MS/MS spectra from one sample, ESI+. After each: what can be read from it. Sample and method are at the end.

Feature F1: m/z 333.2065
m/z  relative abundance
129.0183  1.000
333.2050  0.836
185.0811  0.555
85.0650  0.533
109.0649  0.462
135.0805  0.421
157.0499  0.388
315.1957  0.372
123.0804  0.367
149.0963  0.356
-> The ion is C20H29O4+. RT 10.1 min.
Fragment ions: 85.0650 C5H9O+; 109.0649 C7H9O+; 129.0183 C5H5O4+; 157.0499 C7H9O4+; 185.0811 C9H13O4+; 315.1957 C20H27O3+ (loss of H2O); 333.2050 C20H29O4+ (precursor)

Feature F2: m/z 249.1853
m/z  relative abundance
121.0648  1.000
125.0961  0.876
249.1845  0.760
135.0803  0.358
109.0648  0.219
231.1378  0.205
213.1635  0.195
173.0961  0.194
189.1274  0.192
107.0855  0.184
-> The ion is C16H25O2+. RT 10.0 min.
Fragment ions: 107.0855 C8H11+; 109.0648 C7H9O+; 189.1274 C13H17O+ (loss of C3H8O); 213.1635 C16H21+ (loss of 2 H2O); 249.1845 C16H25O2+ (precursor)

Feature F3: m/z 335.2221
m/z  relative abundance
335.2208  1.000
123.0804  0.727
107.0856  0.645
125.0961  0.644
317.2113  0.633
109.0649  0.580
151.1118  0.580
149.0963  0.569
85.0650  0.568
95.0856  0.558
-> The ion is C20H31O4+. RT 10.0 min.
Fragment ions: 85.0650 C5H9O+; 95.0856 C7H11+; 107.0856 C8H11+; 109.0649 C7H9O+; 151.1118 C10H15O+; 317.2113 C20H29O3+ (loss of H2O); 335.2208 C20H31O4+ (precursor)

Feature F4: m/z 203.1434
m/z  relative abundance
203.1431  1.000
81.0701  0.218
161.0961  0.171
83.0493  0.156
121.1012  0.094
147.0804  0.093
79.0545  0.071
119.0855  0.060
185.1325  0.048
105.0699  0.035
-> The ion is C14H19O+. RT 9.9 min.
Fragment ions: 79.0545 C6H7+; 81.0701 C6H9+; 83.0493 C5H7O+; 105.0699 C8H9+ (loss of C6H10O); 119.0855 C9H11+ (loss of C5H8O); 147.0804 C10H11O+ (loss of C4H8); 161.0961 C11H13O+ (loss of C3H6); 185.1325 C14H17+ (loss of H2O); 203.1431 C14H19O+ (precursor)

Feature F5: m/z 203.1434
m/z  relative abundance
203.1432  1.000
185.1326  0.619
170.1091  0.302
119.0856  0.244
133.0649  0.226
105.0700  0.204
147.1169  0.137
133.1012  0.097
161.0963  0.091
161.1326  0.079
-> The ion is C14H19O+. RT 10.1 min.
Fragment ions: 105.0700 C8H9+ (loss of C6H10O); 119.0856 C9H11+ (loss of C5H8O); 133.0649 C9H9O+ (loss of C5H10); 147.1169 C11H15+ (loss of C3H4O); 161.0963 C11H13O+ (loss of C3H6); 161.1326 C12H17+ (loss of C2H2O); 170.1091 C13H14+•; 185.1326 C14H17+ (loss of H2O); 203.1432 C14H19O+ (precursor)

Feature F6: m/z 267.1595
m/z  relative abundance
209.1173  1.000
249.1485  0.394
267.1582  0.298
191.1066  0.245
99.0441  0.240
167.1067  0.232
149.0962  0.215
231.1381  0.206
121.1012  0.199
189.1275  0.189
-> The ion is C15H23O4+. RT 10.0 min.
Fragment ions: 99.0441 C5H7O2+; 167.1067 C10H15O2+; 189.1275 C13H17O+ (loss of C2H6O3); 191.1066 C12H15O2+ (loss of C3H8O2); 209.1173 C12H17O3+ (loss of C3H6O); 231.1381 C15H19O2+ (loss of 2 H2O); 249.1485 C15H21O3+ (loss of H2O); 267.1582 C15H23O4+ (precursor)

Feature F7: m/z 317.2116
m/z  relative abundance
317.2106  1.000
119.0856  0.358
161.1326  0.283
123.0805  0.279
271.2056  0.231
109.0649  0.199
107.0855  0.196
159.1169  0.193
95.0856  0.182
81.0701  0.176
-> The ion is C20H29O3+. RT 10.0 min.
Fragment ions: 81.0701 C6H9+; 95.0856 C7H11+; 107.0855 C8H11+; 109.0649 C7H9O+; 119.0856 C9H11+; 159.1169 C12H15+; 161.1326 C12H17+; 271.2056 C19H27O+ (loss of CH2O2); 317.2106 C20H29O3+ (precursor)

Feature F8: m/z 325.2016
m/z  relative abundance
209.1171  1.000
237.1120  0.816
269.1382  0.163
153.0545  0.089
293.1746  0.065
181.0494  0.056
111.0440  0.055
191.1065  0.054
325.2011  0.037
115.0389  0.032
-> Best ion formula, uncertain: C18H29O5+. RT 10.1 min.
Fragment ions: 111.0440 C6H7O2+; 153.0545 C8H9O3+; 181.0494 C9H9O4+; 191.1065 C12H15O2+; 209.1171 C12H17O3+; 237.1120 C13H17O4+ (loss of C5H12O); 269.1382 C14H21O5+ (loss of C4H8); 293.1746 C17H25O4+ (loss of CH4O); 325.2011 C18H29O5+ (precursor)

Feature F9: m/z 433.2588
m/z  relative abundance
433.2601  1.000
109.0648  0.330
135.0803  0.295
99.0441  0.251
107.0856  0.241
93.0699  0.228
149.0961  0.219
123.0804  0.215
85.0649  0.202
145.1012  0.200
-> The ion is C25H37O6+. RT 10.0 min.
Fragment ions: 85.0649 C5H9O+; 93.0699 C7H9+; 99.0441 C5H7O2+; 107.0856 C8H11+; 109.0648 C7H9O+; 433.2601 C25H37O6+ (precursor)

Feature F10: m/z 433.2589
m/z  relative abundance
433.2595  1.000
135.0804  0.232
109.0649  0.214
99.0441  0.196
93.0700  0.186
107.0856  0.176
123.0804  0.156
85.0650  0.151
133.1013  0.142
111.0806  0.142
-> The ion is C25H37O6+. RT 9.9 min.
Fragment ions: 85.0650 C5H9O+; 93.0700 C7H9+; 99.0441 C5H7O2+; 107.0856 C8H11+; 109.0649 C7H9O+; 111.0806 C7H11O+; 433.2595 C25H37O6+ (precursor)

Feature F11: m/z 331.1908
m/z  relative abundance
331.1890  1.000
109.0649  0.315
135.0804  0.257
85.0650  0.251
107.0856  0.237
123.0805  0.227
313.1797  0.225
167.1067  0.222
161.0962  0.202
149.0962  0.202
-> The ion is C20H27O4+. RT 10.0 min.
Fragment ions: 85.0650 C5H9O+; 107.0856 C8H11+; 109.0649 C7H9O+; 161.0962 C11H13O+; 167.1067 C10H15O2+; 313.1797 C20H25O3+ (loss of H2O); 331.1890 C20H27O4+ (precursor)

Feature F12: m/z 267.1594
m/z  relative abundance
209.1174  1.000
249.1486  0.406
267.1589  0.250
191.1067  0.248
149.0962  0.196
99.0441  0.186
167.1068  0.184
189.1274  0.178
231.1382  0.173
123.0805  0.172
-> The ion is C15H23O4+. RT 10.1 min.
Fragment ions: 99.0441 C5H7O2+; 167.1068 C10H15O2+; 189.1274 C13H17O+ (loss of C2H6O3); 191.1067 C12H15O2+ (loss of C3H8O2); 209.1174 C12H17O3+ (loss of C3H6O); 231.1382 C15H19O2+ (loss of 2 H2O); 249.1486 C15H21O3+ (loss of H2O); 267.1589 C15H23O4+ (precursor)

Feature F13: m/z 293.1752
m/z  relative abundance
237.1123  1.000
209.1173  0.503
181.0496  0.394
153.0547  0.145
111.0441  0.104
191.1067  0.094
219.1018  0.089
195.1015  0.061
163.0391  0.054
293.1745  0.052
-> Likely formula C17H24O4 ([M+H]+, ion C17H25O4+). RT 10.1 min.
Fragment ions: 111.0441 C6H7O2+; 153.0547 C8H9O3+; 163.0391 C9H7O3+; 181.0496 C9H9O4+; 191.1067 C12H15O2+; 195.1015 C11H15O3+ (loss of C6H10O); 209.1173 C12H17O3+ (loss of C5H8O); 219.1018 C13H15O3+ (loss of C4H10O); 237.1123 C13H17O4+ (loss of C4H8); 293.1745 C17H25O4+ (precursor)

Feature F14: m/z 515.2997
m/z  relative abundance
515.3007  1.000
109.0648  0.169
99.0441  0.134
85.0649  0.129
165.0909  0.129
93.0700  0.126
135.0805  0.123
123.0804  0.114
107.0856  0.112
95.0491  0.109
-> Formula only (level 4): C28H44O7, [M+Na]+. RT 10.1 min.
Fragment ions: 85.0649 C5H9O+; 93.0700 C7H9+; 95.0491 C6H7O+; 99.0441 C5H7O2+; 107.0856 C8H11+; 109.0648 C7H9O+; 165.0909 C10H13O2+; 515.3007 C28H44NaO7+ (precursor)

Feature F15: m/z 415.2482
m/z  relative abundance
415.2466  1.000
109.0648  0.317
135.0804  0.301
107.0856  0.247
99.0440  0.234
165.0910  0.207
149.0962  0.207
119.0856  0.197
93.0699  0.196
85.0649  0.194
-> The ion is C25H35O5+. RT 10.0 min.
Fragment ions: 85.0649 C5H9O+; 93.0699 C7H9+; 99.0440 C5H7O2+; 107.0856 C8H11+; 109.0648 C7H9O+; 119.0856 C9H11+; 165.0910 C10H13O2+; 415.2466 C25H35O5+ (precursor)

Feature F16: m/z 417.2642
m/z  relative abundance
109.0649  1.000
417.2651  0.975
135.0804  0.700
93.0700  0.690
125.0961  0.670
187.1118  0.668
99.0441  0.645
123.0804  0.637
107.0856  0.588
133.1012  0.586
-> The ion is C25H37O5+. RT 9.9 min.
Fragment ions: 93.0700 C7H9+; 99.0441 C5H7O2+; 107.0856 C8H11+; 109.0649 C7H9O+; 187.1118 C13H15O+; 417.2651 C25H37O5+ (precursor)

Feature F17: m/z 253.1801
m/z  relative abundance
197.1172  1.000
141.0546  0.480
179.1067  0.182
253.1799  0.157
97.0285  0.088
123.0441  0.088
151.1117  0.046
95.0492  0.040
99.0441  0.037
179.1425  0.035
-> Likely formula C15H24O3 ([M+H]+, ion C15H25O3+). RT 9.9 min.
Fragment ions: 97.0285 C5H5O2+; 123.0441 C7H7O2+; 141.0546 C7H9O3+; 151.1117 C10H15O+; 179.1067 C11H15O2+ (loss of C4H10O); 197.1172 C11H17O3+ (loss of C4H8); 253.1799 C15H25O3+ (precursor)

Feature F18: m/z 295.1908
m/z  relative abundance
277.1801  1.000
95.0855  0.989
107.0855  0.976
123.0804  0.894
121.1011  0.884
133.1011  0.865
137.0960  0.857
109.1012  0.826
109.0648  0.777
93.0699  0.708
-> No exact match. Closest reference: Walleminone, C=C1CC(O)C(O)C(C)C(=O)CC2C1CC2(C)C ([M+H]+ 253.1798), shifted by +42.0106 (+C2H2O). (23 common, 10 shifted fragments) So [M+H]+ of C17H26O4. The link is tentative. RT 10.0 min.
Fragment ions: 93.0699 C7H9+; 95.0855 C7H11+; 107.0855 C8H11+; 109.0648 C7H9O+; 109.1012 C8H13+; 137.0960 C9H13O+; 277.1801 C17H25O3+ (loss of H2O)

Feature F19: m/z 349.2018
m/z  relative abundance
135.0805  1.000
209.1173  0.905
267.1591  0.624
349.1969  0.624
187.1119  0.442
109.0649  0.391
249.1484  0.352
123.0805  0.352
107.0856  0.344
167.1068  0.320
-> Not annotated. RT 10.1 min.

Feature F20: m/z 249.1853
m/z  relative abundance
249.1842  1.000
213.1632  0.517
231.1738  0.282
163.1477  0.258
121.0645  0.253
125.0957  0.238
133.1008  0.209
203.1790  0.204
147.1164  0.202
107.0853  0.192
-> The ion is C16H25O2+. RT 9.9 min.
Fragment ions: 107.0853 C8H11+; 147.1164 C11H15+; 163.1477 C12H19+ (loss of C4H6O2); 203.1790 C15H23+ (loss of CH2O2); 213.1632 C16H21+ (loss of 2 H2O); 231.1738 C16H23O+ (loss of H2O); 249.1842 C16H25O2+ (precursor)

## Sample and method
Source given for the study: environmental samples
Instrument: Q Exactive
Preparation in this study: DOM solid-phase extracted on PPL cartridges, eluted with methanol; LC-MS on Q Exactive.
Study design: Non-targeted metabolomics of dissolved organic matter extracted from seawater of a Patagonian fjord. Samples were taken at several stations and depths.
Extract: PPL solid-phase extraction, methanol
Material: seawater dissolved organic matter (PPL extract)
Setting: water depth 900 m
Title: DOM - Patagonia Fjord
